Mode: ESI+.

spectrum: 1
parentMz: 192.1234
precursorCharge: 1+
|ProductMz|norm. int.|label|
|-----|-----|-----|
|74.0607|1000|C3H8NO+|
|118.0866|401|C5H12NO2+ loss of C3H6O2|
|160.0971|245|C7H14NO3+ loss of CH4O|
|146.0957|142||
|60.0449|134|C2H6NO+|
|174.0905|134||
|99.0440|128|C5H7O2+ loss of C3H11NO2|
|142.0863|103|C7H12NO2+ loss of CH6O2|
|98.0602|100|C5H8NO+ loss of C3H10O3|
|84.0447|94|C4H6NO+|
|58.0657|81|C3H8N+|
|164.1056|73||
|119.0485|70||
|164.0691|69||
|94.0657|68|C6H8N+ loss of C2H10O4|
|88.0759|64|C4H10NO+|
|104.0701|58|C4H10NO2+ loss of C4H8O2|
|146.0591|51||
|138.0551|51||
|88.0392|51|C3H6NO2+|
|100.0755|49|C5H10NO+ loss of C3H8O3|
|121.9561|45||
END
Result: Ion formula C8H18NO4+; adduct and structure open. RT 50 s.
Structure candidates for C8H17NO4 [M+H]+, most likely first: 5-amino-4,6-dimethoxy-2-methyloxan-3-ol, COC1OC(C)C(O)C(OC)C1N (0.09); 4-amino-2-methoxy-4,6-dimethyloxane-3,5-diol, COC1OC(C)C(O)C(C)(N)C1O (in silico) (0.07); 5-amino-2,3-dimethoxy-6-methyloxan-4-ol, COC1OC(C)C(N)C(O)C1OC (0.06); 2-methoxy-6-methyl-4-(methylamino)oxane-3,5-diol, CNC1C(O)C(C)OC(OC)C1O (in silico) (0.03); other (0.75)

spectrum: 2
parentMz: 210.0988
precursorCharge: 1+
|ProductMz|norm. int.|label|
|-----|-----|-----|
|210.0980|1000|C8H12N5O2+ precursor|
|195.0751|249|C7H9N5O2+•|
|165.1019|69|C7H11N5+•|
|192.1007|57||
|192.0652|53|C8H8N4O2+•|
|126.0660|46|C5H8N3O+ loss of C3H4N2O|
|154.0610|44|C6H8N3O2+ loss of C2H4N2|
|164.0699|36|C7H8N4O+•|
|193.0973|35|C8H11N5O+•|
|148.0755|23||
|150.0904|19||
|192.1376|19||
|164.1057|18||
|150.0546|16||
|122.0594|15||
|164.1437|14||
|108.0805|14||
|164.1199|14||
|151.8373|13||
|64.9507|10||
END
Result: Likely formula C8H11N5O2 ([M+H]+, ion C8H12N5O2+). RT 64 s.
Structure candidates for C8H11N5O2 [M+H]+, most likely first: 8-hydroxy-6-imino-1,3,9-trimethylpurin-2-one, Cn1c(=N)c2nc(O)n(C)c2n(C)c1=O (0.08); 2-amino-6-methoxy-7,9-dimethylpurin-8-one, COc1nc(N)nc2c1n(C)c(=O)n2C (0.06); 8-Aminocaffeine, Cn1c(=O)c2c(nc(N)n2C)n(C)c1=O (0.04); Cn1c(=O)c2c(nc(O)n2C)n(C)c1=N (in silico) (0.03); other (0.79)

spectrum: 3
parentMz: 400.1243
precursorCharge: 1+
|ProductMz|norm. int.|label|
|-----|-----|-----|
|74.0971|1000|C4H12N+|
|57.0706|115|C4H9+|
|318.1001|94||
|382.1139|71|C17H20NO9+ loss of H2O|
|191.0343|66|C10H7O4+|
|290.1011|66||
|201.0916|65|C13H13O2+|
|164.9342|64||
|205.0496|59|C11H9O4+|
|229.0873|58|C14H13O3+|
|273.9131|55||
|97.0291|53|C5H5O2+|
END
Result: C17H22NO10+ fits the precursor and fragments; [M+H]+ of C17H21NO10. Structure not assigned. RT 108 s.

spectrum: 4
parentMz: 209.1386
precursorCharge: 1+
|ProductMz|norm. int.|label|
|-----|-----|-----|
|89.0603|1000|C4H9O2+|
|151.0967|201|C6H15O4+ loss of C3H6O|
|59.0499|188|C3H7O+|
|191.1180|108||
|133.0861|99|C6H13O3+ loss of C3H8O2|
|163.0746|58||
|107.0706|47|C4H11O3+|
|163.1234|44||
|135.0807|44||
|103.0758|38||
|93.0704|37||
|107.0859|35||
|121.0652|32||
|181.0621|32||
|149.0597|31||
|192.1017|29||
|96.0448|29||
|150.0917|25||
|163.0387|25||
|181.0852|24||
|109.0651|23||
|164.1070|23||
END
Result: Likely formula C9H20O5 ([M+H]+, ion C9H21O5+). Likely class: Organooxygen compounds. RT 109 s.
Structure candidates for C9H20O5 [M+H]+, most likely first: 2-[2-[2-(2-hydroxyethoxy)ethoxy]ethoxy]propan-1-ol, CC(CO)OCCOCCOCCO (in silico) (0.05); 1-[2-[2-(2-hydroxyethoxy)ethoxy]ethoxy]propan-1-ol, CCC(O)OCCOCCOCCO (0.05); 3-[2-[2-(2-hydroxyethoxy)ethoxy]ethoxy]propan-1-ol, OCCCOCCOCCOCCO (in silico) (0.03); other (0.87)

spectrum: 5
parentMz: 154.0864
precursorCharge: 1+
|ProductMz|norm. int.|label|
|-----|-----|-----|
|154.0863|1000|C8H12NO2+ precursor|
|112.0760|787|C6H10NO+ loss of C2H2O|
|126.0915|241|C7H12NO+ loss of CO|
|108.0813|141|C7H10N+ loss of CH2O2|
|136.0759|131|C8H10NO+ loss of H2O|
|111.0809|124|C7H11O+ loss of HNCO|
|130.9818|84||
|111.0684|61||
|110.0603|35|C6H8NO+ loss of C2H4O|
|84.0813|30||
|67.0551|26||
|98.0967|26||
|109.0651|26||
|94.0659|25||
|81.0704|24||
|112.0396|22||
|70.0656|18||
|95.0498|17||
END
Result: Ion formula C8H12NO2+; adduct and structure open. RT 134 s.

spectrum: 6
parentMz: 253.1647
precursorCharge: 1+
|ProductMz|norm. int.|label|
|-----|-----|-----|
|89.0603|1000|C4H9O2+|
|133.0860|244|C6H13O3+|
|59.0499|129|C3H7O+|
|195.1228|90|C8H19O5+ loss of C3H6O|
|107.0704|54|C4H11O3+|
|235.1075|47||
|151.0963|37||
|124.0757|36||
|208.0966|33||
|207.1140|32||
|137.0959|32||
|103.0756|31||
|236.0917|31||
|119.0852|26||
|161.0954|25||
|93.0707|24||
|137.0596|23||
|189.0902|22||
|179.0696|22||
|190.0856|22||
|147.0801|21||
|165.0907|21||
END
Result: Likely formula C11H24O6 ([M+H]+, ion C11H25O6+). Likely class: Organooxygen compounds. RT 136 s.
Structure candidates for C11H24O6 [M+H]+, most likely first: CC(CO)OCCOCCOCCOCCO (in silico) (0.07); OCCCOCCOCCOCCOCCO (in silico) (0.03); other (0.90)

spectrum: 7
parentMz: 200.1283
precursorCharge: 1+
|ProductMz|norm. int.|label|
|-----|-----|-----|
|182.1178|1000|C10H16NO2+ loss of H2O|
|200.1281|730|C10H18NO3+ precursor|
|139.0755|265|C8H11O2+ loss of C2H7NO|
|182.0816|107||
|110.0970|101|C7H12N+ loss of C3H6O3|
|95.0861|79|C7H11+|
|62.0607|77|C2H8NO+|
|83.0862|66|C6H11+|
|138.0912|62|C8H12NO+ loss of C2H6O2|
|154.1225|46|C9H16NO+ loss of CH2O2|
|128.9507|42||
|140.0704|42|C7H10NO2+ loss of C3H8O|
|93.0702|39||
|146.9612|33||
|69.0704|32||
|98.0606|31||
|74.0970|31||
|126.0546|30||
|111.0807|30||
|55.9351|26||
|156.1017|25||
|158.0811|25||
END
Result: Ion formula C10H18NO3+; adduct and structure open. RT 148 s.

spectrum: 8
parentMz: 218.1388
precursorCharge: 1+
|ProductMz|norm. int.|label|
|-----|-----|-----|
|182.1178|1000|C10H16NO2+ loss of 2 H2O|
|200.1282|928|C10H18NO3+ loss of H2O|
|62.0608|322|C2H8NO+|
|83.0862|204|C6H11+|
|194.9422|126||
|111.0807|103|C7H11O+|
|110.0969|98|C7H12N+|
|212.9520|68||
|166.9458|64||
|144.0809|62||
|118.0653|54|C8H8N+|
|200.1070|52||
|154.1227|48|C9H16NO+ loss of CH2O2 + H2O|
|138.0916|45|C8H12NO+ loss of C2H8O3|
|175.0974|42|C8H15O4+ loss of C2H5N|
|201.1134|38||
|55.0549|38||
|69.0706|38||
|93.0701|35||
|156.1030|33||
|190.0860|30||
|139.0753|29||
END
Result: Ion formula C10H20NO4+; adduct and structure open. RT 149 s.

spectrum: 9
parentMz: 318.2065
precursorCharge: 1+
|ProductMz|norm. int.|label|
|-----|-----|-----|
|318.2069|1000|C19H28NO3+ precursor|
|74.0972|168|C4H12N+|
|303.3312|39||
|272.1334|38||
|245.1775|36|C16H23NO+•|
|300.1964|34|C19H26NO2+ loss of H2O|
|133.0861|25||
|57.0708|21|C4H9+|
|137.8963|20||
|110.0600|19|C6H8NO+|
END
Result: Ion formula C19H28NO3+; adduct and structure open. RT 152 s.

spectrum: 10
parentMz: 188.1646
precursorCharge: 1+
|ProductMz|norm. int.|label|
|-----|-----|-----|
|188.1644|1000|C10H22NO2+ precursor|
|142.1592|400|C9H20N+ loss of CH2O2|
|86.0970|323|C5H12N+|
|100.1125|226|C6H14N+ loss of C4H8O2|
|132.1020|190|C6H14NO2+ loss of C4H8|
|167.0557|100||
|57.0706|93|C4H9+|
|76.0399|43|C2H6NO2+|
|58.0657|32|C3H8N+|
|149.0453|31||
|84.0450|19|C4H6NO+|
|128.0708|14||
|91.0546|11||
|170.0806|10||
END
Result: Likely formula C10H21NO2 ([M+H]+, ion C10H22NO2+). Likely class: Carboxylic acids and derivatives. RT 154 s.
Structure candidates for C10H21NO2 [M+H]+, most likely first: 2-(dibutylamino)acetic acid, CCCCN(CCCC)CC(=O)O (0.41); other (0.59)

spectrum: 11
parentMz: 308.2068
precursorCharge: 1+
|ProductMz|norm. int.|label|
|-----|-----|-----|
|74.0971|1000|C4H12N+|
|262.1079|216||
|290.1030|190||
|290.1388|169||
|244.0975|146||
|57.0706|106|C4H9+|
|221.8592|90||
|246.1128|77||
|262.0750|76||
|218.1178|72||
|234.1132|67||
|248.1285|66||
|202.0871|65||
|220.0978|64||
|235.1143|64||
|248.0905|60||
|163.0999|57||
|162.0906|57||
|93.0702|57|C7H9+|
|272.0957|57||
|191.1057|56||
|145.1011|56|C11H13+|
END
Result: Ion formula C14H30NO6+; adduct and structure open. Another ion of the same compound would help confirm this. RT 166 s.

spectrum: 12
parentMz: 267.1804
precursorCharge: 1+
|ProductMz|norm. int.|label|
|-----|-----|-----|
|89.0603|1000|C4H9O2+|
|59.0499|653|C3H7O+|
|133.0860|401|C6H13O3+|
|151.0968|76|C6H15O4+|
|249.1226|75||
|152.1072|73||
|161.0959|65||
|175.0751|61||
|147.0805|60||
|103.0756|57|C5H11O2+|
|222.1122|55||
|149.0963|55|C10H13O+|
|133.1012|55|C10H13+|
|250.1075|53||
|221.0809|51||
|221.1306|51||
|177.0917|51||
|107.0707|50|C4H11O3+|
|105.0702|50|C8H9+|
|119.0857|49|C9H11+|
|161.0592|48||
|203.0704|47||
END
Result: Likely formula C12H26O6 ([M+H]+, ion C12H27O6+). RT 169 s.

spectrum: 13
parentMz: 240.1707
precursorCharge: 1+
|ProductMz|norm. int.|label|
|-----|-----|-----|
|58.0659|1000|C3H8N+|
|195.1494|522|C11H19N2O+ loss of CH3NO|
|138.0914|221|C8H12NO+|
|155.1180|219|C8H15N2O+ loss of C4H7NO|
|110.0968|210|C7H12N+|
|95.0860|165|C7H11+|
|240.1709|164|C12H22N3O2+ precursor|
|103.0870|135|C4H11N2O+|
|84.9603|78||
|86.0605|74|C4H8NO+|
|222.0758|65||
|170.1293|49|C8H16N3O+ loss of C4H6O|
|128.1074|47|C7H14NO+|
|156.1020|38||
|222.1129|33||
|223.1437|31||
|93.0706|24||
|84.0815|23||
|194.1192|21||
END
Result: Ion formula C12H22N3O2+; adduct and structure open. RT 179 s.

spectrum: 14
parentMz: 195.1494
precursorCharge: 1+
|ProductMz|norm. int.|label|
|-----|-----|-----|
|58.0658|1000|C3H8N+|
|110.0968|281|C7H12N+ loss of C4H7NO|
|83.0861|115|C6H11+|
|93.0702|62|C7H9+|
|149.0963|59|C10H13O+ loss of CH6N2|
|69.0705|45|C5H9+|
|195.1498|35|C11H19N2O+ precursor|
|68.0501|33||
|55.0550|26||
|107.0859|25||
|177.0903|24||
|135.0809|24||
|138.0918|21||
END
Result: Ion formula C11H19N2O+; adduct and structure open. RT 181 s.

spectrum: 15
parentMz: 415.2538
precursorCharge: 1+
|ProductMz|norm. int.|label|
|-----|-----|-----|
|89.0602|1000|C4H9O2+ (*CCOCCO)|
|133.0861|335|C6H13O3+ (*CCOCCOCCO)|
|74.0971|104||
|87.0446|51|C4H7O2+|
|177.1119|44|C8H17O4+ (*CCOCCOCCOCCO)|
END
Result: Nonaethylene glycol, OCCOCCOCCOCCOCCOCCOCCOCCOCCO; C18H38O10, [M+H]+. No standard was run. Likely class: Organooxygen compounds. RT 187 s.
Structure candidates for C18H38O10 [M+H]+, most likely first: Nonaethylene glycol, OCCOCCOCCOCCOCCOCCOCCOCCOCCO (0.92); other (0.08)

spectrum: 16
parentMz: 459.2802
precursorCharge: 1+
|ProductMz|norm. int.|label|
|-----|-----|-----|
|89.0603|1000|C4H9O2+ (*CCOCCO)|
|133.0861|333|C6H13O3+ (*CCOCCOCCO)|
|74.0970|100||
|87.0447|68|C4H7O2+|
|177.1120|39||
|107.0706|21||
END
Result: decaethylene glycol, OCCOCCOCCOCCOCCOCCOCCOCCOCCOCCO; C20H42O11, [M+H]+. No standard was run. Likely class: Organooxygen compounds. RT 201 s.
Structure candidates for C20H42O11 [M+H]+, most likely first: decaethylene glycol, OCCOCCOCCOCCOCCOCCOCCOCCOCCOCCO (0.90); other (0.10)

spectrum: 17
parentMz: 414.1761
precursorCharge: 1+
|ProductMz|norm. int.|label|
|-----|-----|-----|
|74.0971|1000||
|57.0707|87|C4H9+|
|361.0887|39||
|414.1732|34|C19H28NO9+ precursor|
|303.3196|34||
|245.1168|34||
|333.1334|33||
|361.1337|30||
|83.0499|29||
|215.1072|28||
|290.1053|26||
|69.0341|24||
|259.0976|24||
|315.1237|24||
|163.0757|23||
|201.1295|23||
|286.1130|23||
|365.0848|22||
|225.1301|22||
END
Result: Ion formula C19H28NO9+; adduct and structure open. RT 203 s.

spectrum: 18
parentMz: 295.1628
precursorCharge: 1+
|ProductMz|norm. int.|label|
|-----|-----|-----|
|295.1633|1000|C13H24N2NaO4+ precursor|
|161.0964|126|C11H13O+|
|175.0749|113||
|189.0905|111||
|203.1072|105|C13H15O2+ loss of H9N2NaO2|
|231.1012|100||
|277.1085|91||
|119.0860|85|C9H11+|
|159.1173|83|C12H15+|
|147.0803|81|C10H11O+|
|133.1013|78|C10H13+|
|185.0963|75||
|249.1128|74||
|175.1122|69|C12H15O+|
|145.1013|65|C11H13+|
|207.1015|64|C12H15O3+ loss of CH9N2NaO|
|277.1533|58|C13H22N2NaO3+ loss of H2O|
|131.0858|58|C10H11+|
|135.0808|57|C9H11O+|
|205.1230|56|C13H17O2+ loss of H7N2NaO2|
|203.0703|56||
|177.0913|55|C11H13O2+|
END
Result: Likely formula C13H24N2O4 ([M+Na]+, ion C13H24N2NaO4+). Likely class: Fatty Acyls. Another ion of the same compound would help confirm this. RT 206 s.

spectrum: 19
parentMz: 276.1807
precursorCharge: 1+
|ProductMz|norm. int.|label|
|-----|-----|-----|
|106.0867|1000|C4H12NO2+|
|88.0763|793|C4H10NO+|
|215.1281|310|C11H19O4+ loss of C2H7NO|
|258.1703|183|C13H24NO4+ loss of H2O|
|70.0658|168|C4H8N+|
|97.1015|92|C7H13+|
|218.9484|90||
|240.1598|74|C13H22NO3+ loss of 2 H2O|
|125.0965|67|C8H13O+|
|213.1115|63||
|83.0859|61|C6H11+|
|230.1206|48||
|231.1209|42||
|195.1009|42||
|230.0822|39||
|155.0712|39||
|202.0882|39||
|56.0502|34||
|258.1161|33||
|188.0695|32||
|215.1073|30||
|216.0663|30||
END
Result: Likely formula C13H25NO5 ([M+H]+, ion C13H26NO5+). RT 210 s.
Structure candidates for C13H25NO5 [M+H]+, most likely first: O=C(O)CCCCCCCC(=O)OCCNCCO (in silico) (0.19); O=C(O)CCCCCCCC(=O)N(CCO)CCO (in silico) (0.05); other (0.76)

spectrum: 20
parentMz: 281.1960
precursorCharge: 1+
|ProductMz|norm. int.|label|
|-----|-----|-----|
|89.0603|1000|C4H9O2+|
|59.0499|605|C3H7O+|
|189.0910|357||
|235.0941|320||
|161.0963|293||
|133.1020|255|C10H13+|
|175.0752|238||
|119.0859|230|C9H11+|
|145.1008|222|C11H13+|
|217.1224|214||
|147.0805|207|C10H11O+|
|173.0964|206||
|175.1119|192||
|207.1016|184||
|217.0857|178||
|105.0705|168|C8H9+|
|143.0860|157|C11H11+|
|236.1279|150||
|191.1070|148||
|131.0859|147|C10H11+|
|93.0704|138|C7H9+|
|107.0862|137|C8H11+|
END
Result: Likely formula C13H28O6 ([M+H]+, ion C13H29O6+). RT 212 s.

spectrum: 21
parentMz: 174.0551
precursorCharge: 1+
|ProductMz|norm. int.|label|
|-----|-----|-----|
|174.0550|1000|C10H8NO2+ precursor|
|147.0441|701|C9H7O2+ loss of HCN|
|130.0288|150||
|129.0337|135|C9H5O+ loss of CH3NO|
|132.0807|122||
|133.0284|29|C8H5O2+ loss of C2H3N|
|118.0652|28|C8H8N+ loss of C2O2|
|159.1043|27||
|151.9410|24||
|146.0953|16||
|145.0889|15||
|144.0815|14||
|131.9288|14||
END
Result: Ion formula C10H8NO2+; adduct and structure open. RT 212 s.
Structure candidates for C10H9NO3 [M+H-H2O]+, most likely first: 2-(2-hydroxyethyl)isoindole-1,3-dione, O=C1c2ccccc2C(=O)N1CCO (0.37); other (0.63)

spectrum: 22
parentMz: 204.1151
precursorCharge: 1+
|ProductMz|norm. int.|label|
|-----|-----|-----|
|204.1148|1000|C10H19ClNO+ precursor|
|69.0705|509|C5H9+|
|160.0871|338||
|105.0469|140|C5H10Cl+ loss of C5H9NO|
|158.0712|95||
|176.1082|93||
|162.0903|49||
|148.0741|43||
|158.1054|41||
|160.1202|38||
|133.1010|37||
|112.0755|31|C6H10NO+ loss of C4H9Cl|
|86.0949|30||
END
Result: Ion formula C10H19ClNO+; adduct and structure open. May be an in-source fragment. RT 241 s.

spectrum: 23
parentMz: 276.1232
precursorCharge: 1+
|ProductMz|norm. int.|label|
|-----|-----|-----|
|58.0658|1000|C3H8N+|
|163.0755|613|C10H11O2+|
|145.0648|379|C10H9O+|
|191.0700|195|C11H11O3+ loss of C4H7NO|
|258.1134|71|C15H16NO3+ loss of H2O|
|276.1236|67|C15H18NO4+ precursor|
|219.1895|54||
|230.1208|48||
|117.0700|46|C9H9+|
|248.1278|44||
|219.2131|33||
|88.0762|33||
|188.1092|33||
|258.0803|30||
|159.1162|29||
|160.0762|28||
|209.0814|26||
|91.0549|24||
|216.1026|22||
END
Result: Ion formula C15H18NO4+; adduct and structure open. Likely class: Carboxylic acids and derivatives. RT 249 s.

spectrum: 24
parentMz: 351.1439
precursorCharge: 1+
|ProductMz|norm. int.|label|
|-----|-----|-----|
|89.0602|1000|C4H9O2+|
|287.1287|315|C17H19O4+ loss of CH2O2 + H2O|
|333.1353|287|C18H21O6+ loss of H2O|
|133.0862|270|C6H13O3+|
|351.1474|241|C18H23O7+ precursor|
|245.1178|232|C15H17O3+|
|305.1403|223|C17H21O5+ loss of CH2O2|
|259.1337|208|C16H19O3+ loss of C2H4O4|
|173.0964|206|C12H13O+|
|159.0803|196|C11H11O+|
|241.1234|192|C16H17O2+|
|213.0915|190|C14H13O2+|
|213.1274|190|C15H17O+|
|157.1020|189|C12H13+|
|171.1171|187|C13H15+|
|159.1174|181|C12H15+|
|269.1178|172|C17H17O3+ loss of CH6O4|
|217.1223|171|C14H17O2+|
|199.1121|167|C14H15O+|
|201.0916|167|C13H13O2+|
|231.1020|160|C14H15O3+|
|203.1067|159|C13H15O2+|
END
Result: Likely formula C18H22O7 ([M+H]+, ion C18H23O7+). RT 251 s.

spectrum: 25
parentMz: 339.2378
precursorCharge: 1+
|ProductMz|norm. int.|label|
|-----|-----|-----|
|59.0499|1000|C3H7O+|
|89.0602|197|C4H9O2+|
|74.0970|138||
|117.0912|109|C6H13O2+|
|57.0343|58|C3H5O+|
|229.1221|43||
|103.0760|37||
|107.0707|35||
|275.1275|34||
|215.1069|30||
|321.1337|29||
|145.1008|27||
|233.1171|27||
|173.0954|26||
|171.1170|26||
|189.0908|26||
|187.1113|25||
|201.0909|25||
|257.1174|24||
|119.0853|24||
|303.1219|23||
|201.1268|23||
END
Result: Likely formula C16H34O7 ([M+H]+, ion C16H35O7+). Likely class: Organooxygen compounds. RT 257 s.

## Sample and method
Source given for the study: environmental samples
Mass spectrometer: Q Exactive HF
Study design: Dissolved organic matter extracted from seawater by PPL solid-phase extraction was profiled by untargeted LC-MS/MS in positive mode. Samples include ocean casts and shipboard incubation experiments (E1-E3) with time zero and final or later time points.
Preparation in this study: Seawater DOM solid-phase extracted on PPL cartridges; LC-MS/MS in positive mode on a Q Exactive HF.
Sample: setting: ocean cast 12; material: seawater dissolved organic matter; method: LC-MS/MS positive mode, Q Exactive HF; extract: PPL solid-phase extraction
Dataset: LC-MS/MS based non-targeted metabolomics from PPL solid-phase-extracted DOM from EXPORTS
